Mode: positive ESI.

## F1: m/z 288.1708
70.066,4 [C4H8N+]
72.082,7 [C4H10N+]
79.055,7 [C6H7+]
84.081,43 [C5H10N+]
122.097,32 [C8H12N+]
124.112,51 [C8H14N+]
129.102,5 [C6H13N2O+]
142.123,100 [C8H16NO+]
270.160,9 [C16H20N3O+ loss of H2O]
288.171,53 [C16H22N3O2+ precursor]
Interpretation: Ion C16H22N3O2+, likely [M+H]+ of C16H21N3O2; structure open. (p = 0.84). Energy setting: 27.5.
Ranked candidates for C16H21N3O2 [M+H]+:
  O=c1c2ccccc2ncn1CC(O)CC1CCCCN1 (in silico) 0.12
  O=c1c2ccccc2ncn1CCCC1NCCCC1O 0.10
  something else 0.78

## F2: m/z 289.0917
85.029,7 [C4H5O2+]
127.039,100 [C6H7O3+]
Interpretation: Composition C12H17O8+; not identified further. (p = 1.00). Energy setting: 27.5.

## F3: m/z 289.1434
91.055,71 [C7H7+]
105.070,52 [C8H9+]
131.086,53 [C10H11+]
141.070,50 [C11H9+]
143.086,52 [C11H11+]
159.081,54 [C11H11O+]
183.117,48 [C14H15+]
229.122,56 [C15H17O2+ loss of C2H4O2]
257.117,63 [C16H17O3+ loss of CH4O]
289.143,100 [C17H21O4+ precursor]
Interpretation: Composition C17H21O4+; not identified further. (p = 1.00). Energy setting: 27.5.

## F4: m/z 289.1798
55.055,39 [C4H7+]
79.055,36 [C6H7+]
91.055,33 [C7H7+]
107.050,37 [C7H7O+]
117.070,37 [C9H9+]
119.086,39 [C9H11+]
145.065,52 [C10H9O+]
159.080,42 [C11H11O+]
271.169,67 [C18H23O2+ loss of H2O]
289.180,100 [C18H25O3+ precursor]
Interpretation: Level 3: related to the [M+H-H2O]+ ion of Prostaglandin A1, CCCCCC(O)C=CC1C=CC(=O)C1CCCCCCC(=O)O, with -C2H6 (-30.0470 Da). Ion formula C18H25O3+. Treat the relationship as a lead only. Energy setting: 27.5.

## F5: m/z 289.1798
55.055,60 [C4H7+]
67.055,30 [C5H7+]
79.055,38 [C6H7+]
81.071,24 [C6H9+]
97.102,28 [C7H13+]
107.086,23 [C8H11+]
117.070,84 [C9H9+]
145.065,82 [C10H9O+]
271.169,100 [C18H23O2+ loss of H2O]
289.180,26 [C18H25O3+ precursor]
Interpretation: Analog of FA 18:4;O; mass difference -4.0313, -H4. That gives C18H24O3 ([M+H]+). Likely change: four fewer hydrogens (two more double bonds or rings). The formula is firmer than the structure. Energy setting: 27.5.

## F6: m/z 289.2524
69.071,33 [C5H9+]
81.071,44 [C6H9+]
95.086,39 [C7H11+]
107.086,25 [C8H11+]
109.102,32 [C8H13+]
119.086,25 [C9H11+]
123.117,23 [C9H15+]
151.112,23 [C10H15O+]
271.242,37 [C20H31+ loss of H2O]
289.252,100 [C20H33O+ precursor]
Interpretation: Composition C20H33O+; not identified further. (p = 1.00). Energy setting: 27.5.

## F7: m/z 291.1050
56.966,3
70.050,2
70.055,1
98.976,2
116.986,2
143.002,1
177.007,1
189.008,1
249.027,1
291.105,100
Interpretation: Not annotated. Energy setting: 27.5.

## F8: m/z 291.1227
69.071,27 [C5H9+]
79.055,16 [C6H7+]
97.065,69 [C6H9O+]
107.050,8 [C7H7O+]
135.044,9 [C8H7O2+]
161.023,31 [C9H5O3+]
163.039,41 [C9H7O3+]
173.023,70
215.070,100 [C13H11O3+ loss of C3H8O2]
259.096,8 [C15H15O4+ loss of CH4O]
Interpretation: Composition C16H19O5+; not identified further. (p = 0.97). Energy setting: 27.5.

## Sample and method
Study organism: Hydrangea macrophylla
Acquired on: Q Exactive
Dataset: Reference metabolome of Hydrangea macrophylla, several tissues, redundant spectra removed
